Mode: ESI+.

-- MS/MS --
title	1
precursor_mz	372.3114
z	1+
102.0550 : 41 = C4H8NO2+
120.0657 : 100 = C4H10NO3+
223.8315 : 4
283.2636 : 20 = C18H35O2+
364.0027 : 4
Annotation: Composition C21H42NO4+; not identified further. Likely class: Carboxylic acids and derivatives. Estimated probability 1.00. Retention 5.6 min.

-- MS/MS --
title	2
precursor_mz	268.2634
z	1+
81.0702 : 25 = C6H9+
83.0858 : 52 = C6H11+
86.0600 : 6 = C4H8NO+
89.0597 : 8
93.0703 : 6 = C7H9+
95.0857 : 25 = C7H11+
97.0652 : 8 = C6H9O+
97.1013 : 50 = C7H13+
100.0759 : 9 = C5H10NO+
107.0856 : 6 = C8H11+
109.1015 : 9 = C8H13+
111.0805 : 9 = C7H11O+
111.1170 : 24 = C8H15+
114.0916 : 21 = C6H12NO+
121.1012 : 25 = C9H13+
125.0961 : 10 = C8H13O+
128.1075 : 9 = C7H14NO+
135.1173 : 20 = C10H15+
137.1329 : 8 = C10H17+
139.1122 : 7 = C9H15O+
149.1326 : 23
156.1380 : 5 = C9H18NO+
163.1479 : 6
181.1301 : 6
204.8281 : 5
233.2269 : 36 = C17H29+
251.2377 : 31 = C17H31O+
268.2638 : 100 = C17H34NO+ precursor
Annotation: Composition C17H34NO+; not identified further. Estimated probability 1.00. Retention 5.6 min.

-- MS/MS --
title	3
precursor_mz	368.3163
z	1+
81.0702 : 4
83.0852 : 3
86.0966 : 27 = C5H12N+
100.0758 : 100 = C5H10NO+
115.0754 : 18 = C6H11O2+
120.9171 : 2
132.1019 : 34 = C6H14NO2+
136.9033 : 2
153.0564 : 2
176.0359 : 2
296.2428 : 4
368.3180 : 5 = C22H42NO3+ precursor
Annotation: C22H42NO3+; most likely C22H41NO3 as [M+H]+. No structure assigned. Likely class: Carboxylic acids and derivatives. Estimated probability 0.96. Retention 5.6 min.

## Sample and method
Listed for the study as a whole: Pseudomonas, Bacillus
Acquired on: Q Exactive
Study design: Time course of interaction between Pseudomonas and Bacillus in LB medium, sampled at 24, 48, 72 and 96 hours. Cultures include Bacillus strain 3610, Pseudomonas strain 1606, a T6SS-related strain and a triple mutant, plus LB medium controls.
Time: 72 hours
Title: Pseud Bac timecourse
